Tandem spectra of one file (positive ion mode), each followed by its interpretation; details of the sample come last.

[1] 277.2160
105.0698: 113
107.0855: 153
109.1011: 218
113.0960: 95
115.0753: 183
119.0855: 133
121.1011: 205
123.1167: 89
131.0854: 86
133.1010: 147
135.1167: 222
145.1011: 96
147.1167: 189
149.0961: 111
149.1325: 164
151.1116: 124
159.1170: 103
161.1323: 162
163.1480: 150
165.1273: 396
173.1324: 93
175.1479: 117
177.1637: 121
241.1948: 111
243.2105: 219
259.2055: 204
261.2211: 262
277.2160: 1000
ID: Composition C18H29O2+; not identified further. RT = 349 s.
Annotated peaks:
277.2160 = precursor
259.2055 = C18H27O+ (H2O lost)
241.1948 = C18H25+ (2 H2O lost)
177.1637 = C13H21+ (C5H8O2 lost)
175.1479 = C13H19+ (C5H10O2 lost)
173.1324 = C13H17+ (C5H12O2 lost)
165.1273 = C11H17O+ (C7H12O lost)
163.1480 = C12H19+ (C6H10O2 lost)
161.1323 = C12H17+ (C6H12O2 lost)
159.1170 = C12H15+ (C6H14O2 lost)
151.1116 = C10H15O+ (C8H14O lost)
149.1325 = C11H17+ (C7H12O2 lost)
149.0961 = C10H13O+ (C8H16O lost)
147.1167 = C11H15+ (C7H14O2 lost)
145.1011 = C11H13+ (C7H16O2 lost)
131.0854 = C10H11+ (C8H18O2 lost)
119.0855 = C9H11+ (C9H18O2 lost)
115.0753 = C6H11O2+ (C12H18 lost)
113.0960 = C7H13O+ (C11H16O lost)
109.1011 = C8H13+ (C10H16O2 lost)
107.0855 = C8H11+ (C10H18O2 lost)
105.0698 = C8H9+ (C10H20O2 lost)

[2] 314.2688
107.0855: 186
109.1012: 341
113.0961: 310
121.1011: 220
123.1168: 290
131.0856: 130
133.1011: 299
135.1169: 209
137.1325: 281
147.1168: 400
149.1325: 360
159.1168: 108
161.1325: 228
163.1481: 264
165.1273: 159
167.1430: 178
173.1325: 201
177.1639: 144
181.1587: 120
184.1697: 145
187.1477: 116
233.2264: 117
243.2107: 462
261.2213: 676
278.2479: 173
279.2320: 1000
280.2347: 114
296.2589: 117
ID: Composition C18H36NO3+; not identified further. RT = 344 s.
Annotated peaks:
296.2589 = C18H34NO2+ (H2O lost)
279.2320 = C18H31O2+ (H2O + NH3 lost)
278.2479 = C18H32NO+ (2 H2O lost)
261.2213 = C18H29O+ (2 H2O + NH3 lost)
243.2107 = C18H27+ (H9NO3 lost)
233.2264 = C17H29+ (CH7NO3 lost)
184.1697 = C11H22NO+ (C7H14O2 lost)
181.1587 = C12H21O+ (C6H15NO2 lost)
167.1430 = C11H19O+ (C7H17NO2 lost)
165.1273 = C11H17O+ (C7H19NO2 lost)
163.1481 = C12H19+ (C6H17NO3 lost)
161.1325 = C12H17+ (C6H19NO3 lost)
159.1168 = C12H15+ (C6H21NO3 lost)
149.1325 = C11H17+ (C7H19NO3 lost)
147.1168 = C11H15+ (C7H21NO3 lost)
137.1325 = C10H17+ (C8H19NO3 lost)
131.0856 = C10H11+ (C8H25NO3 lost)
113.0961 = C7H13O+
109.1012 = C8H13+
107.0855 = C8H11+

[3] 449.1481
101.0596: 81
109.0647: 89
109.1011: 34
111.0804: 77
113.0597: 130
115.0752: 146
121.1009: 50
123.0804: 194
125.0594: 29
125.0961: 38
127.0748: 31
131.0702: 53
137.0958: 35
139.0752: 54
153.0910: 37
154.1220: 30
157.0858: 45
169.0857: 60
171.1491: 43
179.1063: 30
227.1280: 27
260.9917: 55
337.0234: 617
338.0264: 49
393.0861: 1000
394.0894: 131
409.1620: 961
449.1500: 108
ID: No annotation. RT = 349 s

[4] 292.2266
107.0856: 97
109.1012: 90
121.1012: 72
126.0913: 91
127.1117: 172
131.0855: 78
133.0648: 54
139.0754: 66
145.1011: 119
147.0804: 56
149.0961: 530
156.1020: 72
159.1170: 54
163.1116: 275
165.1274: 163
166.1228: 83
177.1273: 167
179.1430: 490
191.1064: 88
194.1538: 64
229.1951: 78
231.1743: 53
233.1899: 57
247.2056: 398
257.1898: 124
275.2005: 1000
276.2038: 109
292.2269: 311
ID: Composition C18H30NO2+; not identified further. RT = 381 s.
Annotated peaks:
292.2269 = precursor
275.2005 = C18H27O2+ (NH3 lost)
257.1898 = C18H25O+ (H2O + NH3 lost)
247.2056 = C17H27O+ (CH3NO lost)
233.1899 = C16H25O+ (C2H5NO lost)
231.1743 = C16H23O+ (C2H7NO lost)
229.1951 = C17H25+ (CH5NO2 lost)
194.1538 = C12H20NO+ (C6H10O lost)
191.1064 = C12H15O2+ (C6H15N lost)
179.1430 = C12H19O+ (C6H11NO lost)
177.1273 = C12H17O+ (C6H13NO lost)
166.1228 = C10H16NO+ (C8H14O lost)
165.1274 = C11H17O+ (C7H13NO lost)
163.1116 = C11H15O+ (C7H15NO lost)
159.1170 = C12H15+ (C6H15NO2 lost)
156.1020 = C8H14NO2+ (C10H16 lost)
149.0961 = C10H13O+ (C8H17NO lost)
147.0804 = C10H11O+ (C8H19NO lost)
145.1011 = C11H13+ (C7H17NO2 lost)
139.0754 = C8H11O2+ (C10H19N lost)
133.0648 = C9H9O+ (C9H21NO lost)
131.0855 = C10H11+ (C8H19NO2 lost)
127.1117 = C8H15O+ (C10H15NO lost)
126.0913 = C7H12NO+ (C11H18O lost)
109.1012 = C8H13+ (C10H17NO2 lost)
107.0856 = C8H11+ (C10H19NO2 lost)

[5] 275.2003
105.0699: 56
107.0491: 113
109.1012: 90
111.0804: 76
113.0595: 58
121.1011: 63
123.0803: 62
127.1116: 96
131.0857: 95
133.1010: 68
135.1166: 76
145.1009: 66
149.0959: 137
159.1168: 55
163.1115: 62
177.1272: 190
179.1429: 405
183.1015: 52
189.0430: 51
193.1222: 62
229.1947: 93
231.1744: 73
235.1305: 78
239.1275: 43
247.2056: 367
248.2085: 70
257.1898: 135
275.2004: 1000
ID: Composition C18H27O2+; not identified further. RT = 406 s.
Annotated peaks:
275.2004 = precursor
257.1898 = C18H25O+ (H2O lost)
247.2056 = C17H27O+ (CO lost)
231.1744 = C16H23O+ (C2H4O lost)
229.1947 = C17H25+ (CH2O2 lost)
193.1222 = C12H17O2+ (C6H10 lost)
179.1429 = C12H19O+ (C6H8O lost)
177.1272 = C12H17O+ (C6H10O lost)
163.1115 = C11H15O+ (C7H12O lost)
159.1168 = C12H15+ (C6H12O2 lost)
149.0959 = C10H13O+ (C8H14O lost)
145.1009 = C11H13+ (C7H14O2 lost)
131.0857 = C10H11+ (C8H16O2 lost)
127.1116 = C8H15O+ (C10H12O lost)
113.0595 = C6H9O2+ (C12H18 lost)
111.0804 = C7H11O+ (C11H16O lost)
109.1012 = C8H13+ (C10H14O2 lost)
107.0491 = C7H7O+ (C11H20O lost)
105.0699 = C8H9+ (C10H18O2 lost)

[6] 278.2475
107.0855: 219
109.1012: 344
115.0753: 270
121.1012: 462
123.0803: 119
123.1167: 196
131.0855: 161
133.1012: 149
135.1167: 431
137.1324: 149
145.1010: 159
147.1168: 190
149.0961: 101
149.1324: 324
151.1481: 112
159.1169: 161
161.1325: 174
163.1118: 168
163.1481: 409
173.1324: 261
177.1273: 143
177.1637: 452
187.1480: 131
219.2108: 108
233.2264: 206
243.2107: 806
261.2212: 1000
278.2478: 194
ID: Composition C18H32NO+; not identified further. RT = 353 s.
Annotated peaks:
278.2478 = precursor
261.2212 = C18H29O+ (NH3 lost)
243.2107 = C18H27+ (H2O + NH3 lost)
233.2264 = C17H29+ (CH3NO lost)
219.2108 = C16H27+ (C2H5NO lost)
177.1637 = C13H21+ (C5H11NO lost)
177.1273 = C12H17O+ (C6H15N lost)
163.1481 = C12H19+ (C6H13NO lost)
163.1118 = C11H15O+ (C7H17N lost)
161.1325 = C12H17+ (C6H15NO lost)
151.1481 = C11H19+ (C7H13NO lost)
149.1324 = C11H17+ (C7H15NO lost)
149.0961 = C10H13O+ (C8H19N lost)
147.1168 = C11H15+ (C7H17NO lost)
145.1010 = C11H13+ (C7H19NO lost)
137.1324 = C10H17+ (C8H15NO lost)
131.0855 = C10H11+ (C8H21NO lost)
109.1012 = C8H13+ (C10H19NO lost)
107.0855 = C8H11+ (C10H21NO lost)

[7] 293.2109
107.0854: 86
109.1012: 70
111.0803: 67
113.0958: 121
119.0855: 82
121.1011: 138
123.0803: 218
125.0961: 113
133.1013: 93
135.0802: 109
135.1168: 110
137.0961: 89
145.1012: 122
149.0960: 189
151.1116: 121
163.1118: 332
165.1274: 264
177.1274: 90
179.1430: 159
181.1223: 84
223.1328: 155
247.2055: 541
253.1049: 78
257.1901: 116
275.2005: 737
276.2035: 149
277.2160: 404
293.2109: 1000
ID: Composition C18H29O3+; not identified further. RT = 397 s.
Annotated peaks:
293.2109 = precursor
275.2005 = C18H27O2+ (H2O lost)
257.1901 = C18H25O+ (2 H2O lost)
247.2055 = C17H27O+ (CH2O2 lost)
223.1328 = C13H19O3+ (C5H10 lost)
181.1223 = C11H17O2+ (C7H12O lost)
179.1430 = C12H19O+ (C6H10O2 lost)
177.1274 = C12H17O+ (C6H12O2 lost)
165.1274 = C11H17O+ (C7H12O2 lost)
163.1118 = C11H15O+ (C7H14O2 lost)
151.1116 = C10H15O+ (C8H14O2 lost)
149.0960 = C10H13O+ (C8H16O2 lost)
145.1012 = C11H13+ (C7H16O3 lost)
135.0802 = C9H11O+ (C9H18O2 lost)
125.0961 = C8H13O+ (C10H16O2 lost)
119.0855 = C9H11+ (C9H18O3 lost)
113.0958 = C7H13O+ (C11H16O2 lost)
111.0803 = C7H11O+ (C11H18O2 lost)
109.1012 = C8H13+ (C10H16O3 lost)
107.0854 = C8H11+ (C10H18O3 lost)

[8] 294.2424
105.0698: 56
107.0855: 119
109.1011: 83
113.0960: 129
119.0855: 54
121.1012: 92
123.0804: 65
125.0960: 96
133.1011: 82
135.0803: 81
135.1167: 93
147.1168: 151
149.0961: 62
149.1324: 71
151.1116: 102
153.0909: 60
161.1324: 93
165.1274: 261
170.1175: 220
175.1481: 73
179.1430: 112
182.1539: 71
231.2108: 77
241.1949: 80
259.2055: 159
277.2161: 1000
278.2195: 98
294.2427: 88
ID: Composition C18H32NO2+; not identified further. RT = 348 s.
Annotated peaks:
294.2427 = precursor
277.2161 = C18H29O2+ (NH3 lost)
259.2055 = C18H27O+ (H2O + NH3 lost)
241.1949 = C18H25+ (2 H2O + NH3 lost)
231.2108 = C17H27+ (CH5NO2 lost)
182.1539 = C11H20NO+ (C7H12O lost)
179.1430 = C12H19O+ (C6H13NO lost)
175.1481 = C13H19+ (C5H13NO2 lost)
170.1175 = C9H16NO2+ (C9H16 lost)
165.1274 = C11H17O+ (C7H15NO lost)
161.1324 = C12H17+ (C6H15NO2 lost)
153.0909 = C9H13O2+ (C9H19N lost)
151.1116 = C10H15O+ (C8H17NO lost)
149.1324 = C11H17+ (C7H15NO2 lost)
149.0961 = C10H13O+ (C8H19NO lost)
147.1168 = C11H15+ (C7H17NO2 lost)
135.0803 = C9H11O+ (C9H21NO lost)
125.0960 = C8H13O+ (C10H19NO lost)
119.0855 = C9H11+ (C9H21NO2 lost)
113.0960 = C7H13O+ (C11H19NO lost)
109.1011 = C8H13+ (C10H19NO2 lost)
107.0855 = C8H11+ (C10H21NO2 lost)
105.0698 = C8H9+ (C10H23NO2 lost)

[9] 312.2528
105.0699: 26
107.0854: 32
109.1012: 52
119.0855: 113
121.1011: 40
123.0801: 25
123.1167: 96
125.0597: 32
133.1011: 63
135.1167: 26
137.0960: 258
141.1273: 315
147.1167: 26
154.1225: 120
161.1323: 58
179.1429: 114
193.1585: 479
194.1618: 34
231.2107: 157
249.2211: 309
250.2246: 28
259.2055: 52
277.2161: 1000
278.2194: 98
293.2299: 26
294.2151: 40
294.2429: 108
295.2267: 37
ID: Composition C18H34NO3+; not identified further. RT = 370 s.
Annotated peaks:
294.2429 = C18H32NO2+ (H2O lost)
277.2161 = C18H29O2+ (H2O + NH3 lost)
259.2055 = C18H27O+ (2 H2O + NH3 lost)
249.2211 = C17H29O+ (CH5NO2 lost)
231.2107 = C17H27+ (CH7NO3 lost)
193.1585 = C13H21O+ (C5H13NO2 lost)
179.1429 = C12H19O+ (C6H15NO2 lost)
161.1323 = C12H17+ (C6H17NO3 lost)
154.1225 = C9H16NO+ (C9H18O2 lost)
141.1273 = C9H17O+ (C9H17NO2 lost)
119.0855 = C9H11+ (C9H23NO3 lost)
109.1012 = C8H13+

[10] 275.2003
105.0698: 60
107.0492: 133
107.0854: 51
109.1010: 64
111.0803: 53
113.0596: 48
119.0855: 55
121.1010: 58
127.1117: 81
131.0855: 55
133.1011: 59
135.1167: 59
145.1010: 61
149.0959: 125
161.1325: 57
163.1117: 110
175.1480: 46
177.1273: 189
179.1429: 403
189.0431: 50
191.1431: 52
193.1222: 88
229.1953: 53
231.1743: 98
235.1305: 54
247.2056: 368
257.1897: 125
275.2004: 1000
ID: Composition C18H27O2+; not identified further. May be an in-source fragment of scan 4. RT = 382 s.
Annotated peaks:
275.2004 = precursor
257.1897 = C18H25O+ (H2O lost)
247.2056 = C17H27O+ (CO lost)
231.1743 = C16H23O+ (C2H4O lost)
229.1953 = C17H25+ (CH2O2 lost)
193.1222 = C12H17O2+ (C6H10 lost)
191.1431 = C13H19O+ (C5H8O lost)
179.1429 = C12H19O+ (C6H8O lost)
177.1273 = C12H17O+ (C6H10O lost)
175.1480 = C13H19+ (C5H8O2 lost)
163.1117 = C11H15O+ (C7H12O lost)
161.1325 = C12H17+ (C6H10O2 lost)
149.0959 = C10H13O+ (C8H14O lost)
145.1010 = C11H13+ (C7H14O2 lost)
131.0855 = C10H11+ (C8H16O2 lost)
127.1117 = C8H15O+ (C10H12O lost)
119.0855 = C9H11+ (C9H16O2 lost)
113.0596 = C6H9O2+ (C12H18 lost)
111.0803 = C7H11O+ (C11H16O lost)
109.1010 = C8H13+ (C10H14O2 lost)
107.0854 = C8H11+ (C10H16O2 lost)
107.0492 = C7H7O+ (C11H20O lost)
105.0698 = C8H9+ (C10H18O2 lost)

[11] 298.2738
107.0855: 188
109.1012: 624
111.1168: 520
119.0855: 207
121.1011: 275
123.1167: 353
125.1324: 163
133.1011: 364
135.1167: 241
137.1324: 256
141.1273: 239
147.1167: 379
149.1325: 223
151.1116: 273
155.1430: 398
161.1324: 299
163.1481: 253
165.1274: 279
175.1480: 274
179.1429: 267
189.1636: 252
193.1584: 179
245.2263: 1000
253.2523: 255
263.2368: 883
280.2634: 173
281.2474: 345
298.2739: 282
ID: Composition C18H36NO2+; not identified further. Likely class: Fatty Acyls. RT = 372 s.
Annotated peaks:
298.2739 = precursor
281.2474 = C18H33O2+ (NH3 lost)
280.2634 = C18H34NO+ (H2O lost)
263.2368 = C18H31O+ (H2O + NH3 lost)
253.2523 = C17H33O+ (CH3NO lost)
245.2263 = C18H29+ (2 H2O + NH3 lost)
163.1481 = C12H19+ (C6H17NO2 lost)
161.1324 = C12H17+ (C6H19NO2 lost)
155.1430 = C10H19O+ (C8H17NO lost)
151.1116 = C10H15O+ (C8H21NO lost)
149.1325 = C11H17+ (C7H19NO2 lost)
147.1167 = C11H15+ (C7H21NO2 lost)
141.1273 = C9H17O+ (C9H19NO lost)
137.1324 = C10H17+ (C8H19NO2 lost)
125.1324 = C9H17+ (C9H19NO2 lost)
119.0855 = C9H11+ (C9H25NO2 lost)
111.1168 = C8H15+ (C10H21NO2 lost)
109.1012 = C8H13+ (C10H23NO2 lost)
107.0855 = C8H11+ (C10H25NO2 lost)

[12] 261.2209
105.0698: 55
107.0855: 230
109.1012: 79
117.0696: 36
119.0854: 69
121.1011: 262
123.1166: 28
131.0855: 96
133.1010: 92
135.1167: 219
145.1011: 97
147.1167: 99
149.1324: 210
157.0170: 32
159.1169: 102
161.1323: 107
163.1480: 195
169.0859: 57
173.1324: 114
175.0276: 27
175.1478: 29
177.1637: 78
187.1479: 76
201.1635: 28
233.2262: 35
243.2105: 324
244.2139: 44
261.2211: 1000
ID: Composition C18H29O+; not identified further. RT = 407 s.
Annotated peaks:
261.2211 = precursor
243.2105 = C18H27+ (H2O lost)
233.2262 = C17H29+ (CO lost)
201.1635 = C15H21+ (C3H8O lost)
187.1479 = C14H19+ (C4H10O lost)
177.1637 = C13H21+ (C5H8O lost)
175.1478 = C13H19+ (C5H10O lost)
173.1324 = C13H17+ (C5H12O lost)
163.1480 = C12H19+ (C6H10O lost)
161.1323 = C12H17+ (C6H12O lost)
159.1169 = C12H15+ (C6H14O lost)
149.1324 = C11H17+ (C7H12O lost)
147.1167 = C11H15+ (C7H14O lost)
145.1011 = C11H13+ (C7H16O lost)
131.0855 = C10H11+ (C8H18O lost)
119.0854 = C9H11+ (C9H18O lost)
117.0696 = C9H9+ (C9H20O lost)
109.1012 = C8H13+ (C10H16O lost)
107.0855 = C8H11+ (C10H18O lost)
105.0698 = C8H9+ (C10H20O lost)

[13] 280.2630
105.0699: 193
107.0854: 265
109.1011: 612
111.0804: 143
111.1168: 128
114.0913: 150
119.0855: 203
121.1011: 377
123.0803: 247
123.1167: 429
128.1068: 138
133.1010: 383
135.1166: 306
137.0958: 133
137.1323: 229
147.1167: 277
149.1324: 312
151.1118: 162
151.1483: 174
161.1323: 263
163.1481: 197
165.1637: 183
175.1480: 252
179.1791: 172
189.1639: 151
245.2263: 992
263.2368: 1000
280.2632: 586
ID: Composition C18H34NO+; not identified further. RT = 382 s.
Annotated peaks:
280.2632 = precursor
263.2368 = C18H31O+ (NH3 lost)
245.2263 = C18H29+ (H2O + NH3 lost)
179.1791 = C13H23+ (C5H11NO lost)
165.1637 = C12H21+ (C6H13NO lost)
163.1481 = C12H19+ (C6H15NO lost)
151.1483 = C11H19+ (C7H15NO lost)
151.1118 = C10H15O+ (C8H19N lost)
149.1324 = C11H17+ (C7H17NO lost)
147.1167 = C11H15+ (C7H19NO lost)
137.1323 = C10H17+ (C8H17NO lost)
128.1068 = C7H14NO+ (C11H20 lost)
119.0855 = C9H11+ (C9H23NO lost)
114.0913 = C6H12NO+ (C12H22 lost)
111.1168 = C8H15+ (C10H19NO lost)
111.0804 = C7H11O+ (C11H23N lost)
109.1011 = C8H13+ (C10H21NO lost)
107.0854 = C8H11+ (C10H23NO lost)
105.0699 = C8H9+ (C10H25NO lost)

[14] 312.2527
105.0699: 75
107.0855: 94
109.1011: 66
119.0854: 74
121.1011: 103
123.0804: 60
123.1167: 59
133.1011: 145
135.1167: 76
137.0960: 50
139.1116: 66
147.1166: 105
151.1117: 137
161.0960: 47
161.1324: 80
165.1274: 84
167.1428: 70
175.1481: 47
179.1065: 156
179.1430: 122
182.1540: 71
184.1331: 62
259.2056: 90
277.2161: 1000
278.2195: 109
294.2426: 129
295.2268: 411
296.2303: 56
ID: Composition C18H34NO3+; not identified further. RT = 341 s.
Annotated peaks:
295.2268 = C18H31O3+ (NH3 lost)
294.2426 = C18H32NO2+ (H2O lost)
277.2161 = C18H29O2+ (H2O + NH3 lost)
259.2056 = C18H27O+ (2 H2O + NH3 lost)
184.1331 = C10H18NO2+ (C8H16O lost)
182.1540 = C11H20NO+ (C7H14O2 lost)
179.1430 = C12H19O+ (C6H15NO2 lost)
167.1428 = C11H19O+ (C7H15NO2 lost)
165.1274 = C11H17O+ (C7H17NO2 lost)
161.1324 = C12H17+ (C6H17NO3 lost)
161.0960 = C11H13O+ (C7H21NO2 lost)
151.1117 = C10H15O+ (C8H19NO2 lost)
147.1166 = C11H15+ (C7H19NO3 lost)
139.1116 = C9H15O+ (C9H19NO2 lost)
119.0854 = C9H11+ (C9H23NO3 lost)
109.1011 = C8H13+
107.0855 = C8H11+
105.0699 = C8H9+

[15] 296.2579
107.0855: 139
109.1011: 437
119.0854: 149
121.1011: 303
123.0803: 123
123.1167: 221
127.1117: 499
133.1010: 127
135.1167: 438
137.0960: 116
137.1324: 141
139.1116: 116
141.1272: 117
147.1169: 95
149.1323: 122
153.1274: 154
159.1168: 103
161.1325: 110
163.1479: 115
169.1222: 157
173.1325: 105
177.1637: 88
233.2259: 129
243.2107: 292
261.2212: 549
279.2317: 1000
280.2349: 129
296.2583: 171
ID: Composition C18H34NO2+; not identified further. RT = 375 s.
Annotated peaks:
296.2583 = precursor
279.2317 = C18H31O2+ (NH3 lost)
261.2212 = C18H29O+ (H2O + NH3 lost)
243.2107 = C18H27+ (2 H2O + NH3 lost)
233.2259 = C17H29+ (CH5NO2 lost)
177.1637 = C13H21+ (C5H13NO2 lost)
169.1222 = C10H17O2+ (C8H17N lost)
163.1479 = C12H19+ (C6H15NO2 lost)
161.1325 = C12H17+ (C6H17NO2 lost)
159.1168 = C12H15+ (C6H19NO2 lost)
153.1274 = C10H17O+ (C8H17NO lost)
149.1323 = C11H17+ (C7H17NO2 lost)
147.1169 = C11H15+ (C7H19NO2 lost)
141.1272 = C9H17O+ (C9H17NO lost)
139.1116 = C9H15O+ (C9H19NO lost)
137.1324 = C10H17+ (C8H17NO2 lost)
127.1117 = C8H15O+ (C10H19NO lost)
119.0854 = C9H11+ (C9H23NO2 lost)
109.1011 = C8H13+ (C10H21NO2 lost)
107.0855 = C8H11+ (C10H23NO2 lost)

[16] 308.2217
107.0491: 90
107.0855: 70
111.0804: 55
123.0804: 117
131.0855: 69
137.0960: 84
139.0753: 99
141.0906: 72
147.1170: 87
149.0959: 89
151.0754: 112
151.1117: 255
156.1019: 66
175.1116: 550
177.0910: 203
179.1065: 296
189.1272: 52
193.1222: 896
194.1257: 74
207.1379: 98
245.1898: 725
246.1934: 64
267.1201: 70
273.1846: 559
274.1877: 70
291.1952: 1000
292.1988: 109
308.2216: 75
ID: Composition C18H30NO3+; not identified further. RT = 358 s.
Annotated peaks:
308.2216 = precursor
291.1952 = C18H27O3+ (NH3 lost)
273.1846 = C18H25O2+ (H2O + NH3 lost)
245.1898 = C17H25O+ (CH5NO2 lost)
207.1379 = C13H19O2+ (C5H11NO lost)
193.1222 = C12H17O2+ (C6H13NO lost)
189.1272 = C13H17O+ (C5H13NO2 lost)
179.1065 = C11H15O2+ (C7H15NO lost)
177.0910 = C11H13O2+ (C7H17NO lost)
175.1116 = C12H15O+ (C6H15NO2 lost)
156.1019 = C8H14NO2+ (C10H16O lost)
151.1117 = C10H15O+ (C8H15NO2 lost)
151.0754 = C9H11O2+ (C9H19NO lost)
149.0959 = C10H13O+ (C8H17NO2 lost)
147.1170 = C11H15+ (C7H15NO3 lost)
141.0906 = C8H13O2+ (C10H17NO lost)
139.0753 = C8H11O2+ (C10H19NO lost)
131.0855 = C10H11+ (C8H19NO3 lost)
111.0804 = C7H11O+ (C11H19NO2 lost)
107.0855 = C8H11+
107.0491 = C7H7O+

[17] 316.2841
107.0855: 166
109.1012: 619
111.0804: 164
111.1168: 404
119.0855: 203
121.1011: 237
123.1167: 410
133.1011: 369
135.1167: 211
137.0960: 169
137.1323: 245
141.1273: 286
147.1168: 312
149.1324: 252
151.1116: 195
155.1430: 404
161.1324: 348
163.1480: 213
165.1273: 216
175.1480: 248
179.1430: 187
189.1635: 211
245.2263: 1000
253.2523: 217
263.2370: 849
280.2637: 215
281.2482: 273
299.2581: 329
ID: Composition C18H38NO3+; not identified further. RT = 386 s.
Annotated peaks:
299.2581 = C18H35O3+ (NH3 lost)
281.2482 = C18H33O2+ (H2O + NH3 lost)
280.2637 = C18H34NO+ (2 H2O lost)
263.2370 = C18H31O+ (2 H2O + NH3 lost)
253.2523 = C17H33O+ (CH5NO2 lost)
245.2263 = C18H29+ (H9NO3 lost)
165.1273 = C11H17O+ (C7H21NO2 lost)
163.1480 = C12H19+ (C6H19NO3 lost)
161.1324 = C12H17+ (C6H21NO3 lost)
155.1430 = C10H19O+ (C8H19NO2 lost)
151.1116 = C10H15O+ (C8H23NO2 lost)
149.1324 = C11H17+ (C7H21NO3 lost)
147.1168 = C11H15+ (C7H23NO3 lost)
141.1273 = C9H17O+ (C9H21NO2 lost)
137.1323 = C10H17+ (C8H21NO3 lost)
119.0855 = C9H11+ (C9H27NO3 lost)
111.1168 = C8H15+
111.0804 = C7H11O+
109.1012 = C8H13+
107.0855 = C8H11+

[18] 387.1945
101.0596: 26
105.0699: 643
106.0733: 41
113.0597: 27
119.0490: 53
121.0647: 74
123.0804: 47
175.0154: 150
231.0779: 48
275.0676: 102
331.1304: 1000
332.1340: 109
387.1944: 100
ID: Unknown. RT = 390 s

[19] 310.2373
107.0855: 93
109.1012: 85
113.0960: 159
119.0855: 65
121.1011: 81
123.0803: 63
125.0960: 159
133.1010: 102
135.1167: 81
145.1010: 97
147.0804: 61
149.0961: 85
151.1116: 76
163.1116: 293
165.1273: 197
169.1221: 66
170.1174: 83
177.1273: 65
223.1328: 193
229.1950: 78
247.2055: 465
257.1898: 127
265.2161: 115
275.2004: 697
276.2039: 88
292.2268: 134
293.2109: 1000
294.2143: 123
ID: Composition C18H32NO3+; not identified further. RT = 397 s.
Annotated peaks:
293.2109 = C18H29O3+ (NH3 lost)
292.2268 = C18H30NO2+ (H2O lost)
275.2004 = C18H27O2+ (H2O + NH3 lost)
265.2161 = C17H29O2+ (CH3NO lost)
257.1898 = C18H25O+ (2 H2O + NH3 lost)
247.2055 = C17H27O+ (CH5NO2 lost)
229.1950 = C17H25+ (CH7NO3 lost)
223.1328 = C13H19O3+ (C5H13N lost)
177.1273 = C12H17O+ (C6H15NO2 lost)
170.1174 = C9H16NO2+ (C9H16O lost)
169.1221 = C10H17O2+ (C8H15NO lost)
165.1273 = C11H17O+ (C7H15NO2 lost)
163.1116 = C11H15O+ (C7H17NO2 lost)
151.1116 = C10H15O+ (C8H17NO2 lost)
149.0961 = C10H13O+ (C8H19NO2 lost)
147.0804 = C10H11O+ (C8H21NO2 lost)
145.1010 = C11H13+ (C7H19NO3 lost)
125.0960 = C8H13O+ (C10H19NO2 lost)
119.0855 = C9H11+ (C9H21NO3 lost)
113.0960 = C7H13O+ (C11H19NO2 lost)
109.1012 = C8H13+
107.0855 = C8H11+

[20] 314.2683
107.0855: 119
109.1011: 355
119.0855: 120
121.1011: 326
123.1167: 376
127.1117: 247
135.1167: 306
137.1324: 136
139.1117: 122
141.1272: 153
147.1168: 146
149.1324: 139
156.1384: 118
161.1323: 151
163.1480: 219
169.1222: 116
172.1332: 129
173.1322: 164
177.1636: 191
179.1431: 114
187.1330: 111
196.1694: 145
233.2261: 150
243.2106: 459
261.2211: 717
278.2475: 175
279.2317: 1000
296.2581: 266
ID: Composition C18H36NO3+; not identified further. RT = 375 s.
Annotated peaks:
296.2581 = C18H34NO2+ (H2O lost)
279.2317 = C18H31O2+ (H2O + NH3 lost)
278.2475 = C18H32NO+ (2 H2O lost)
261.2211 = C18H29O+ (2 H2O + NH3 lost)
243.2106 = C18H27+ (H9NO3 lost)
233.2261 = C17H29+ (CH7NO3 lost)
196.1694 = C12H22NO+ (C6H14O2 lost)
187.1330 = C10H19O3+ (C8H17N lost)
172.1332 = C9H18NO2+ (C9H18O lost)
169.1222 = C10H17O2+ (C8H19NO lost)
163.1480 = C12H19+ (C6H17NO3 lost)
161.1323 = C12H17+ (C6H19NO3 lost)
156.1384 = C9H18NO+ (C9H18O2 lost)
149.1324 = C11H17+ (C7H19NO3 lost)
147.1168 = C11H15+ (C7H21NO3 lost)
141.1272 = C9H17O+ (C9H19NO2 lost)
139.1117 = C9H15O+ (C9H21NO2 lost)
137.1324 = C10H17+ (C8H19NO3 lost)
127.1117 = C8H15O+ (C10H21NO2 lost)
119.0855 = C9H11+ (C9H25NO3 lost)
109.1011 = C8H13+
107.0855 = C8H11+

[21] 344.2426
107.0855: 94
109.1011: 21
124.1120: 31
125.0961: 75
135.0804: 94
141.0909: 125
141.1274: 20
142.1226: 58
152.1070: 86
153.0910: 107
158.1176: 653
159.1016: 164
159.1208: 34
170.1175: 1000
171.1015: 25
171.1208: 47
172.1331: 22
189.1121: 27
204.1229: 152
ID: Likely formula C18H33NO5 ([M+H]+, ion C18H34NO5+). RT = 391 s.
Annotated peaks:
204.1229 = C9H18NO4+ (C9H16O lost)
170.1175 = C9H16NO2+ (C9H18O3 lost)
159.1016 = C8H15O3+ (C10H19NO2 lost)
158.1176 = C8H16NO2+ (C10H18O3 lost)
153.0910 = C9H13O2+ (C9H21NO3 lost)
152.1070 = C9H14NO+ (C9H20O4 lost)
142.1226 = C8H16NO+
141.0909 = C8H13O2+
135.0804 = C9H11O+
125.0961 = C8H13O+
107.0855 = C8H11+
Chance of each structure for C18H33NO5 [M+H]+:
CCCCCCCCC(=O)OOC(=O)CCCCCCCC(N)=O (in silico): 0.13
none of these: 0.87

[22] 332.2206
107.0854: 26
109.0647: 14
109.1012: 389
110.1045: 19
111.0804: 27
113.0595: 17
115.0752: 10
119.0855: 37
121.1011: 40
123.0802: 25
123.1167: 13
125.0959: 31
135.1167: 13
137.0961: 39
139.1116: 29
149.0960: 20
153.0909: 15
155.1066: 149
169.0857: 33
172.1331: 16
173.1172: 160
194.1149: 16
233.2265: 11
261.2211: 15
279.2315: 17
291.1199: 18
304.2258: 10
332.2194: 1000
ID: Composition C18H31NNaO3+; not identified further. This ion alone may not settle the call. RT = 398 s.
Annotated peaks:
332.2194 = precursor
279.2315 = C18H31O2+ (NNaO lost)
194.1149 = C9H17NNaO2+ (C9H14O lost)
173.1172 = C9H17O3+ (C9H14NNa lost)
172.1331 = C9H18NO2+ (C9H13NaO lost)
169.0857 = C9H13O3+ (C9H18NNa lost)
155.1066 = C9H15O2+ (C9H16NNaO lost)
149.0960 = C10H13O+ (C8H18NNaO2 lost)
139.1116 = C9H15O+ (C9H16NNaO2 lost)
125.0959 = C8H13O+
119.0855 = C9H11+
113.0595 = C6H9O2+
111.0804 = C7H11O+
109.1012 = C8H13+
107.0854 = C8H11+

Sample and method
Organism: Streptomyces sp.
Acquired on: Q Exactive
Medium: ISP-2 agar
Method: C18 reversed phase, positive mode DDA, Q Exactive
Extract: methanol
Material: culture extract
Time: 14 days
Title: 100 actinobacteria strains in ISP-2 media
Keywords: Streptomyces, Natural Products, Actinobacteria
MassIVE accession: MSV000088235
